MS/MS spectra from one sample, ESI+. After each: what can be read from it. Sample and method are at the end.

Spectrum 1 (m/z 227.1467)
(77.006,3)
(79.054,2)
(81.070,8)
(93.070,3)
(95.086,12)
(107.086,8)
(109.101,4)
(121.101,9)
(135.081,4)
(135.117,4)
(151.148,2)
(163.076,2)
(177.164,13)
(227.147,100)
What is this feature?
Ion formula C13H23OS+; adduct and structure open. (p = 0.95). Retention 8.8 min.
Peaks: 77.006 C2H5OS+ | 79.054 C6H7+ | 81.070 C6H9+ | 93.070 C7H9+ | 95.086 C7H11+ | 107.086 C8H11+ | 109.101 C8H13+ | 121.101 C9H13+ | 135.081 C9H11O+ (loss of C4H12S) | 135.117 C10H15+ (loss of C3H8OS) | 151.148 C11H19+ (loss of C2H4OS) | 177.164 C13H21+ (loss of H2OS) | 227.147 precursor

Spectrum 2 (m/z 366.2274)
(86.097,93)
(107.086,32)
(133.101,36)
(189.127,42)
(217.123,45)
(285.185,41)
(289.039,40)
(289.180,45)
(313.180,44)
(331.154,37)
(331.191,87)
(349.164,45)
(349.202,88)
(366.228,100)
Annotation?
Ion formula C20H32NO5+; adduct and structure open. (p = 0.91). Retention 8.8 min.
Peaks: 107.086 C8H11+ | 133.101 C10H13+ | 189.127 C13H17O+ | 217.123 C14H17O2+ | 285.185 C19H25O2+ (loss of CH7NO3) | 289.180 C18H25O3+ (loss of C2H7NO2) | 313.180 C20H25O3+ (loss of 2 H2O + NH3) | 331.191 C20H27O4+ (loss of H2O + NH3) | 349.202 C20H29O5+ (loss of NH3) | 366.228 precursor

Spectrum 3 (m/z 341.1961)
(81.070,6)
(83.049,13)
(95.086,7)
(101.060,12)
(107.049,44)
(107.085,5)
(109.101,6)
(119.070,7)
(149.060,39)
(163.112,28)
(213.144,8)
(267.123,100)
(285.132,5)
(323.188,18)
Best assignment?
Ion formula C18H29O6+; adduct and structure open. (p = 0.98). Retention 9.5 min.
Peaks: 81.070 C6H9+ | 83.049 C5H7O+ | 95.086 C7H11+ | 101.060 C5H9O2+ | 107.049 C7H7O+ | 107.085 C8H11+ | 109.101 C8H13+ | 119.070 C5H11O3+ | 149.060 C9H9O2+ | 163.112 C11H15O+ | 267.123 C14H19O5+ (loss of C4H10O) | 285.132 C14H21O6+ (loss of C4H8)

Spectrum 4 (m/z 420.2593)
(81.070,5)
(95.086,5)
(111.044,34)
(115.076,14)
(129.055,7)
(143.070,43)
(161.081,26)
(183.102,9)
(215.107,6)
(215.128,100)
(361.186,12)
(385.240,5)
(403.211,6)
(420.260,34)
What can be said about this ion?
C20H38NO8+; most likely C20H34O8 as [M+NH4]+. No structure assigned. (p = 0.92). Retention 9.5 min.
Peaks: 81.070 C6H9+ | 95.086 C7H11+ | 111.044 C6H7O2+ | 115.076 C6H11O2+ | 129.055 C6H9O3+ | 143.070 C7H11O3+ | 161.081 C7H13O4+ | 183.102 C10H15O3+ | 215.107 C14H15O2+ | 215.128 C11H19O4+ | 361.186 C17H29O8+ (loss of C3H9N) | 420.260 precursor

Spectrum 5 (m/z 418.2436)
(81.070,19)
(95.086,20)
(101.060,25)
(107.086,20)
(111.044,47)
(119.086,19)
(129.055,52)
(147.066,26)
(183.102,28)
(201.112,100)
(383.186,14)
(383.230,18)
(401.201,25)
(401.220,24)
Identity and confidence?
Ion formula C20H36NO8+; adduct and structure open. (p = 1.00). Retention 8.9 min.
Peaks: 81.070 C6H9+ | 95.086 C7H11+ | 101.060 C5H9O2+ | 107.086 C8H11+ | 111.044 C6H7O2+ | 119.086 C9H11+ | 129.055 C6H9O3+ | 147.066 C6H11O4+ | 183.102 C10H15O3+ | 201.112 C10H17O4+ | 383.230 C20H33NO6+•

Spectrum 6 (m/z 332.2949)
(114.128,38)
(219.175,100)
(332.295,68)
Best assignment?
Ion formula C22H38NO+; adduct and structure open. (p = 1.00). Retention 9.3 min.
Peaks: 114.128 C7H16N+ | 219.175 C15H23O+ | 332.295 precursor

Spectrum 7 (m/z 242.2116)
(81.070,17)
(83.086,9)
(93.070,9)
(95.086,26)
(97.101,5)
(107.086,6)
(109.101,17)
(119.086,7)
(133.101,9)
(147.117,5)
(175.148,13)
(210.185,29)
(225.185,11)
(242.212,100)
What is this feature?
Ion formula C14H28NO2+; adduct and structure open. (p = 1.00). Retention 9.4 min.
Peaks: 81.070 C6H9+ | 83.086 C6H11+ | 93.070 C7H9+ | 95.086 C7H11+ | 97.101 C7H13+ | 107.086 C8H11+ | 109.101 C8H13+ | 119.086 C9H11+ | 133.101 C10H13+ | 147.117 C11H15+ (loss of C3H13NO2) | 175.148 C13H19+ (loss of CH9NO2) | 210.185 C13H24NO+ (loss of CH4O) | 225.185 C14H25O2+ (loss of NH3) | 242.212 precursor

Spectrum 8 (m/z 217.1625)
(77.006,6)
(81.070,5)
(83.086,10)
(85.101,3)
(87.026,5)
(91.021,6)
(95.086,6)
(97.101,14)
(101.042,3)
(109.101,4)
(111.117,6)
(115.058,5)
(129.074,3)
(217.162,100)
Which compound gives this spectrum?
C12H25OS+; most likely C12H24OS as [M+H]+. No structure assigned. (p = 0.97). Retention 9.5 min.
Peaks: 77.006 C2H5OS+ | 81.070 C6H9+ | 83.086 C6H11+ | 85.101 C6H13+ | 87.026 C4H7S+ | 91.021 C3H7OS+ | 95.086 C7H11+ | 97.101 C7H13+ | 101.042 C5H9S+ | 109.101 C8H13+ | 111.117 C8H15+ | 115.058 C6H11S+ | 129.074 C7H13S+ (loss of C5H12O) | 217.162 precursor

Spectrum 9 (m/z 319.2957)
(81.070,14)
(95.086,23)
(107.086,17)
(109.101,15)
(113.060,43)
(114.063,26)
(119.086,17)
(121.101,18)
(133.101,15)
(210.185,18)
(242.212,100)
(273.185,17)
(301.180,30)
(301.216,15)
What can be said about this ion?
Ion formula C17H39N2O3+; adduct and structure open. This ion alone may not settle the call. (p = 0.95). Retention 9.4 min.
Peaks: 81.070 C6H9+ | 95.086 C7H11+ | 107.086 C8H11+ | 109.101 C8H13+ | 113.060 C6H9O2+ | 119.086 C9H11+ | 121.101 C9H13+ | 133.101 C10H13+ | 242.212 C14H28NO2+ (loss of C3H11NO)

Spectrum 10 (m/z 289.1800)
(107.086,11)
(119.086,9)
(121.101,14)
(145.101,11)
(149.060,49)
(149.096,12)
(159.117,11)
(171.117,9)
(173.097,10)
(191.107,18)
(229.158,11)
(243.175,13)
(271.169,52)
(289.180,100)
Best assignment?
C18H25O3+; most likely C18H24O3 as [M+H]+. No structure assigned. (p = 0.87). Retention 9.1 min.
Peaks: 107.086 C8H11+ | 119.086 C9H11+ | 121.101 C9H13+ | 145.101 C11H13+ | 149.060 C9H9O2+ | 149.096 C10H13O+ | 159.117 C12H15+ | 171.117 C13H15+ | 173.097 C12H13O+ | 191.107 C12H15O2+ (loss of C6H10O) | 229.158 C16H21O+ (loss of C2H4O2) | 243.175 C17H23O+ (loss of CH2O2) | 271.169 C18H23O2+ (loss of H2O) | 289.180 precursor

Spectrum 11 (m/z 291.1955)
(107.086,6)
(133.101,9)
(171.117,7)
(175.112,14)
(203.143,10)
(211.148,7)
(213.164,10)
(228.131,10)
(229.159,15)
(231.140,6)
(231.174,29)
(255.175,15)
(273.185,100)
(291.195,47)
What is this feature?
C18H27O3+; most likely C18H26O3 as [M+H]+. No structure assigned. (p = 0.96). Retention 9.3 min.
Peaks: 107.086 C8H11+ | 133.101 C10H13+ | 171.117 C13H15+ | 175.112 C12H15O+ | 203.143 C14H19O+ (loss of C4H8O2) | 211.148 C16H19+ (loss of C2H8O3) | 213.164 C16H21+ (loss of C2H6O3) | 229.159 C16H21O+ (loss of C2H6O2) | 231.174 C16H23O+ (loss of C2H4O2) | 255.175 C18H23O+ (loss of 2 H2O) | 273.185 C18H25O2+ (loss of H2O) | 291.195 precursor

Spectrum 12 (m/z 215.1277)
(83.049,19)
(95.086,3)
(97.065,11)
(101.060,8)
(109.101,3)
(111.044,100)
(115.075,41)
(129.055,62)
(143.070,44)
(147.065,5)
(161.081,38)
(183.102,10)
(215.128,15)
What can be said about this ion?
Ion formula C11H19O4+; adduct and structure open. May be an in-source fragment. (p = 0.99). Retention 8.9 min.
Peaks: 83.049 C5H7O+ | 97.065 C6H9O+ | 101.060 C5H9O2+ | 111.044 C6H7O2+ | 115.075 C6H11O2+ | 129.055 C6H9O3+ (loss of C5H10O) | 143.070 C7H11O3+ (loss of C4H8O) | 147.065 C6H11O4+ (loss of C5H8) | 161.081 C7H13O4+ (loss of C4H6) | 183.102 C10H15O3+ (loss of CH4O) | 215.128 precursor

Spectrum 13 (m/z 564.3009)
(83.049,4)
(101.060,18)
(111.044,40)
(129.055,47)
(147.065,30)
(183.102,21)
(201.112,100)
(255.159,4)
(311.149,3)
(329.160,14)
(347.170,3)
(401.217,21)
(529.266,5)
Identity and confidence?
C26H46NO12+; most likely C26H42O12 as [M+NH4]+. No structure assigned. (p = 0.98). Retention 8.9 min.
Structure candidates for C26H42O12 [M+NH4]+, most likely first: 18% O=C(O)CCCCC(=O)OCCCCOC(=O)CCCCC(=O)OCCCCOC(=O)CCCCC(=O)O (in silico) | 82% other
Peaks: 101.060 C5H9O2+ | 111.044 C6H7O2+ | 129.055 C6H9O3+ | 147.065 C6H11O4+ | 183.102 C10H15O3+ | 201.112 C10H17O4+ | 329.160 C16H25O7+ | 401.217 C20H33O8+ | 529.266 C26H41O11+ (loss of H2O + NH3)

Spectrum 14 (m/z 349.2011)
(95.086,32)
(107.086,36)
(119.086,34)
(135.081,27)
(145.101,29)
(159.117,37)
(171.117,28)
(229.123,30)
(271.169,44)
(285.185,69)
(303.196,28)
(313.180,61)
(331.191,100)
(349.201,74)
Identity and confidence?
C20H29O5+; most likely C20H28O5 as [M+H]+. No structure assigned. (p = 0.89). Retention 9.0 min.
Peaks: 95.086 C7H11+ | 107.086 C8H11+ | 119.086 C9H11+ | 135.081 C9H11O+ | 145.101 C11H13+ | 159.117 C12H15+ | 171.117 C13H15+ | 229.123 C15H17O2+ | 271.169 C18H23O2+ (loss of C2H6O3) | 285.185 C19H25O2+ (loss of CH2O2 + H2O) | 303.196 C19H27O3+ (loss of CH2O2) | 313.180 C20H25O3+ (loss of 2 H2O) | 331.191 C20H27O4+ (loss of H2O) | 349.201 precursor

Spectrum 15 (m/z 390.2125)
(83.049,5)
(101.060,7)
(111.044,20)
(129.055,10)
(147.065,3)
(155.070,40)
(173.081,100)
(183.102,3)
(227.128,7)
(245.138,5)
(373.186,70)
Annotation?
C18H32NO8+; most likely C18H28O8 as [M+NH4]+. No structure assigned. (p = 1.00). Retention 8.8 min.
Structure candidates for C18H28O8 [M+NH4]+, most likely first: 11% O=C1CCCCC(=O)OCCOC(=O)CCCCC(=O)OCCCCO1 (in silico) | 89% other
Peaks: 83.049 C5H7O+ | 101.060 C5H9O2+ | 111.044 C6H7O2+ | 129.055 C6H9O3+ | 155.070 C8H11O3+ | 173.081 C8H13O4+ | 227.128 C12H19O4+ | 245.138 C12H21O5+ | 373.186 C18H29O8+ (loss of NH3)

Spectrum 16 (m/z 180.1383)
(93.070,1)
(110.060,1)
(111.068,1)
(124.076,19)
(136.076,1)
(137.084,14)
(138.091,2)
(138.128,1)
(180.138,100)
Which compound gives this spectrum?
Ion formula C11H18NO+; adduct and structure open. (p = 1.00). Retention 8.8 min.
Peaks: 110.060 C6H8NO+ (loss of C5H10) | 124.076 C7H10NO+ (loss of C4H8) | 137.084 C8H11NO+• | 138.091 C8H12NO+ (loss of C3H6) | 180.138 precursor

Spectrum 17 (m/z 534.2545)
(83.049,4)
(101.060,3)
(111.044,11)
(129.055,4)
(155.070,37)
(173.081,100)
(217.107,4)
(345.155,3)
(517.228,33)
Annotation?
C24H40NO12+; most likely C24H36O12 as [M+NH4]+. No structure assigned. (p = 0.93). Retention 9.2 min.
Structure candidates for C24H36O12 [M+NH4]+, most likely first: 22% O=C1CCCCC(=O)OCCOC(=O)CCCCC(=O)OCCOC(=O)CCCCC(=O)OCCO1 (in silico) | 78% other
Peaks: 83.049 C5H7O+ | 111.044 C6H7O2+ | 155.070 C8H11O3+ | 173.081 C8H13O4+ | 217.107 C10H17O5+ | 517.228 C24H37O12+ (loss of NH3)

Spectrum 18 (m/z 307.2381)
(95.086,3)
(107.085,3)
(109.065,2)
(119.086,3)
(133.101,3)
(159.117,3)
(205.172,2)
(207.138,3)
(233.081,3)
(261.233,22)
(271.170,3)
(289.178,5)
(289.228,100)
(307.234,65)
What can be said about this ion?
Not annotated. Retention 9.0 min.

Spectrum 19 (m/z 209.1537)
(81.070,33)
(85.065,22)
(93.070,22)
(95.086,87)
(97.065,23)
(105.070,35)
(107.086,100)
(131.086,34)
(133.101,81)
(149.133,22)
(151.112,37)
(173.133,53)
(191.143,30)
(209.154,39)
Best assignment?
Ion formula C13H21O2+; adduct and structure open. (p = 1.00). Retention 9.1 min.
Peaks: 81.070 C6H9+ | 85.065 C5H9O+ | 93.070 C7H9+ | 95.086 C7H11+ | 97.065 C6H9O+ | 105.070 C8H9+ | 107.086 C8H11+ | 131.086 C10H11+ (loss of C3H10O2) | 133.101 C10H13+ (loss of C3H8O2) | 149.133 C11H17+ (loss of C2H4O2) | 151.112 C10H15O+ (loss of C3H6O) | 173.133 C13H17+ (loss of 2 H2O) | 191.143 C13H19O+ (loss of H2O) | 209.154 precursor

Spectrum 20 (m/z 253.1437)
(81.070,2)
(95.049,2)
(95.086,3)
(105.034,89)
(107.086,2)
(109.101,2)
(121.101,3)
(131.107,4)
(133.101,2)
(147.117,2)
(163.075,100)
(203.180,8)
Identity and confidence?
C14H21O4+; most likely C14H20O4 as [M+H]+. No structure assigned. Class: Benzene and substituted derivatives. (p = 1.00). Retention 9.5 min.
Structure candidates for C14H20O4 [M+H]+, most likely first: 9% 1-(1-methoxypropan-2-yloxy)propan-2-yl benzoate, COCC(C)OCC(C)OC(=O)c1ccccc1 | 7% 3-(3-methoxypropoxy)propyl benzoate, COCCCOCCCOC(=O)c1ccccc1 | 5% 2-(2-methoxypropoxy)propyl benzoate, COC(C)COC(C)COC(=O)c1ccccc1 | 79% other
Peaks: 105.034 C7H5O+ | 163.075 C10H11O2+ (loss of C4H10O2)

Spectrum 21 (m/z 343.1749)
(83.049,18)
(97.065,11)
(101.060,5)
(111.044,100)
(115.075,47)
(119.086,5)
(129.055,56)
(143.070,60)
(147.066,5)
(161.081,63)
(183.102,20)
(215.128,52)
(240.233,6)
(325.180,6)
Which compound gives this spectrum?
Ion formula C17H27O7+; adduct and structure open. (p = 0.98). Retention 8.9 min.
Peaks: 83.049 C5H7O+ | 97.065 C6H9O+ | 101.060 C5H9O2+ | 111.044 C6H7O2+ | 115.075 C6H11O2+ | 119.086 C9H11+ | 129.055 C6H9O3+ | 143.070 C7H11O3+ | 147.066 C6H11O4+ | 161.081 C7H13O4+ | 183.102 C10H15O3+ | 215.128 C11H19O4+

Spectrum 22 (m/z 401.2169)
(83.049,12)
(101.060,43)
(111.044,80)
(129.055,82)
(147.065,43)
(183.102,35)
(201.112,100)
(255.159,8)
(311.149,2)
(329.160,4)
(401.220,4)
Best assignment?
Ion formula C20H33O8+; adduct and structure open. (p = 1.00). Retention 8.8 min.
Peaks: 83.049 C5H7O+ | 101.060 C5H9O2+ | 111.044 C6H7O2+ | 129.055 C6H9O3+ | 147.065 C6H11O4+ | 183.102 C10H15O3+ | 201.112 C10H17O4+ | 255.159 C14H23O4+ | 401.220 precursor

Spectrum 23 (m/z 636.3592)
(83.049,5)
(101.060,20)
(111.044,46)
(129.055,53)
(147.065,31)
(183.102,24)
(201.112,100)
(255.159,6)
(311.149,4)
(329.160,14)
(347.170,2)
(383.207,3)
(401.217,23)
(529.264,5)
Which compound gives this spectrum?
C30H54NO13+; most likely C30H50O13 as [M+NH4]+. No structure assigned. (p = 0.95). Retention 9.4 min.
Structure candidates for C30H50O13 [M+NH4]+, most likely first: 19% O=C(O)CCCCC(=O)OCCCCOC(=O)CCCCC(=O)OCCCCOC(=O)CCCCC(=O)OCCCCO (in silico) | 81% other
Peaks: 83.049 C5H7O+ | 101.060 C5H9O2+ | 111.044 C6H7O2+ | 129.055 C6H9O3+ | 147.065 C6H11O4+ | 183.102 C10H15O3+ | 201.112 C10H17O4+ | 255.159 C14H23O4+ | 329.160 C16H25O7+ | 401.217 C20H33O8+

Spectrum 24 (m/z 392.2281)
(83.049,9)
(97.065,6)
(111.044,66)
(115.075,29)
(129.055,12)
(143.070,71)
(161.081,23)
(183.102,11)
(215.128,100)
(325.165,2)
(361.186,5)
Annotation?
C18H34NO8+; most likely C18H30O8 as [M+NH4]+. No structure assigned. (p = 1.00). Retention 9.6 min.
Structure candidates for C18H30O8 [M+NH4]+, most likely first: 27% COC(=O)CCCCC(=O)OCCCCOC(=O)CCCCC(=O)OC | 73% other
Peaks: 83.049 C5H7O+ | 97.065 C6H9O+ | 111.044 C6H7O2+ | 115.075 C6H11O2+ | 129.055 C6H9O3+ | 143.070 C7H11O3+ | 161.081 C7H13O4+ | 183.102 C10H15O3+ | 215.128 C11H19O4+ | 361.186 C17H29O8+ (loss of CH5N)

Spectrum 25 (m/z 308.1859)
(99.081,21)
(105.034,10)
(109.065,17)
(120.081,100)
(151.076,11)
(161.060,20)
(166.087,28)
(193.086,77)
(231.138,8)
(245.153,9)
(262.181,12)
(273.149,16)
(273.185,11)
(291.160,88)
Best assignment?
Ion formula C17H26NO4+; adduct and structure open. (p = 0.99). Retention 9.1 min.
Peaks: 99.081 C6H11O+ | 105.034 C7H5O+ | 109.065 C7H9O+ | 151.076 C9H11O2+ | 161.060 C10H9O2+ | 166.087 C9H12NO2+ | 193.086 C11H13O3+ | 231.138 C15H19O2+ (loss of C2H7NO2) | 245.153 C16H21O2+ (loss of CH5NO2) | 262.181 C16H24NO2+ (loss of CH2O2) | 273.149 C17H21O3+ (loss of H2O + NH3) | 291.160 C17H23O4+ (loss of NH3)

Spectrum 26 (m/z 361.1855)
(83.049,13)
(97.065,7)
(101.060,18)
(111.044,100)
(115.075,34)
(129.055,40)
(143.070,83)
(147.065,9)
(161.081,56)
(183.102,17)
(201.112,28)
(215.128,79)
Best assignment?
C17H29O8+; most likely C17H28O8 as [M+H]+. No structure assigned. (p = 0.97). Retention 8.9 min.
Peaks: 83.049 C5H7O+ | 97.065 C6H9O+ | 101.060 C5H9O2+ | 111.044 C6H7O2+ | 115.075 C6H11O2+ | 129.055 C6H9O3+ | 143.070 C7H11O3+ | 147.065 C6H11O4+ | 161.081 C7H13O4+ | 183.102 C10H15O3+ | 201.112 C10H17O4+ | 215.128 C11H19O4+

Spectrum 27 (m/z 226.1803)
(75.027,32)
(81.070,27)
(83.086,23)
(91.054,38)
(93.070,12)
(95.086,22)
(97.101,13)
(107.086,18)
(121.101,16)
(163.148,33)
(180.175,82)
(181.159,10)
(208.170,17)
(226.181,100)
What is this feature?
Ion formula C13H24NO2+; adduct and structure open. (p = 1.00). Retention 9.2 min.
Peaks: 81.070 C6H9+ | 83.086 C6H11+ | 91.054 C7H7+ | 93.070 C7H9+ | 95.086 C7H11+ | 97.101 C7H13+ | 107.086 C8H11+ | 121.101 C9H13+ | 163.148 C12H19+ (loss of CH5NO2) | 180.175 C12H22N+ (loss of CH2O2) | 181.159 C12H21O+ (loss of CH3NO) | 208.170 C13H22NO+ (loss of H2O) | 226.181 precursor

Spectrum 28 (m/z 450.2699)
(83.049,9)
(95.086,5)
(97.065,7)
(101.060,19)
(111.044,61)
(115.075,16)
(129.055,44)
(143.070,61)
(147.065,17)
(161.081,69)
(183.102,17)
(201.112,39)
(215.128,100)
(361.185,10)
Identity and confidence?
C21H40NO9+; most likely C21H36O9 as [M+NH4]+. No structure assigned. (p = 0.97). Retention 9.3 min.
Peaks: 83.049 C5H7O+ | 95.086 C7H11+ | 97.065 C6H9O+ | 101.060 C5H9O2+ | 111.044 C6H7O2+ | 115.075 C6H11O2+ | 129.055 C6H9O3+ | 143.070 C7H11O3+ | 147.065 C6H11O4+ | 161.081 C7H13O4+ | 183.102 C10H15O3+ | 201.112 C10H17O4+ | 215.128 C11H19O4+ | 361.185 C17H29O8+ (loss of C4H11NO)

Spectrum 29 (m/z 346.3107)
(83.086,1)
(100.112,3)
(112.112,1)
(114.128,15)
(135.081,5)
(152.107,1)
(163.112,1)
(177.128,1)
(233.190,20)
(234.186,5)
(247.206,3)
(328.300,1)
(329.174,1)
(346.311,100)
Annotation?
C23H40NO+; most likely C23H39NO as [M+H]+. No structure assigned. (p = 0.74). Retention 9.5 min.
Peaks: 83.086 C6H11+ | 100.112 C6H14N+ | 114.128 C7H16N+ | 135.081 C9H11O+ | 163.112 C11H15O+ | 233.190 C16H25O+ | 234.186 C15H24NO+ | 247.206 C17H27O+ (loss of C6H13N) | 346.311 precursor

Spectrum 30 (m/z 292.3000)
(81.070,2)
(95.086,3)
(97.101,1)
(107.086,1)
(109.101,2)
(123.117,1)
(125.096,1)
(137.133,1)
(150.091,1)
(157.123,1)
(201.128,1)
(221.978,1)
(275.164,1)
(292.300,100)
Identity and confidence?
Ion formula C20H38N+; adduct and structure open. (p = 0.96). Retention 9.4 min.
Peaks: 81.070 C6H9+ | 95.086 C7H11+ | 97.101 C7H13+ | 107.086 C8H11+ | 109.101 C8H13+ | 123.117 C9H15+ | 137.133 C10H17+ | 292.300 precursor

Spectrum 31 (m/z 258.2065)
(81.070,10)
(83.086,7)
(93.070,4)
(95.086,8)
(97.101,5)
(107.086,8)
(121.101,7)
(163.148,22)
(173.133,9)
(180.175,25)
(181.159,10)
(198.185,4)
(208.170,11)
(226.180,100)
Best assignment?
Ion formula C14H28NO3+; adduct and structure open. (p = 1.00). Retention 9.2 min.
Peaks: 81.070 C6H9+ | 83.086 C6H11+ | 95.086 C7H11+ | 97.101 C7H13+ | 107.086 C8H11+ | 121.101 C9H13+ | 163.148 C12H19+ (loss of C2H9NO3) | 173.133 C13H17+ (loss of CH11NO3) | 180.175 C12H22N+ (loss of C2H6O3) | 181.159 C12H21O+ (loss of C2H7NO2) | 198.185 C12H24NO+ (loss of C2H4O2) | 208.170 C13H22NO+ (loss of CH6O2) | 226.180 C13H24NO2+ (loss of CH4O)

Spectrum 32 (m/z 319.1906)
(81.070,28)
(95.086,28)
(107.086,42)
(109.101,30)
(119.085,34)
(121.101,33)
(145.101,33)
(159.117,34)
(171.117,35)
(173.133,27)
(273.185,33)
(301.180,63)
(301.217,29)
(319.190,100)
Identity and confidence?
Ion formula C19H27O4+; adduct and structure open. (p = 1.00). Retention 9.1 min.
Peaks: 81.070 C6H9+ | 95.086 C7H11+ | 107.086 C8H11+ | 109.101 C8H13+ | 119.085 C9H11+ | 121.101 C9H13+ | 145.101 C11H13+ | 159.117 C12H15+ | 171.117 C13H15+ | 173.133 C13H17+ | 273.185 C18H25O2+ (loss of CH2O2) | 301.180 C19H25O3+ (loss of H2O) | 319.190 precursor

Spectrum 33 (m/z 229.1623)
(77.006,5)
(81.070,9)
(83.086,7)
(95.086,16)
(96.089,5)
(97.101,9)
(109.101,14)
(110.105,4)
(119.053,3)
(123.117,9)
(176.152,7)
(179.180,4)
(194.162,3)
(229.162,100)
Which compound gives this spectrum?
C13H25OS+; most likely C13H24OS as [M+H]+. No structure assigned. (p = 0.92). Retention 9.4 min.
Peaks: 77.006 C2H5OS+ | 81.070 C6H9+ | 83.086 C6H11+ | 95.086 C7H11+ | 97.101 C7H13+ | 109.101 C8H13+ | 119.053 C5H11OS+ | 123.117 C9H15+ | 179.180 C13H23+ (loss of H2OS) | 229.162 precursor

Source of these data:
Source given for the study: environmental samples
Instrument: Q Exactive
Study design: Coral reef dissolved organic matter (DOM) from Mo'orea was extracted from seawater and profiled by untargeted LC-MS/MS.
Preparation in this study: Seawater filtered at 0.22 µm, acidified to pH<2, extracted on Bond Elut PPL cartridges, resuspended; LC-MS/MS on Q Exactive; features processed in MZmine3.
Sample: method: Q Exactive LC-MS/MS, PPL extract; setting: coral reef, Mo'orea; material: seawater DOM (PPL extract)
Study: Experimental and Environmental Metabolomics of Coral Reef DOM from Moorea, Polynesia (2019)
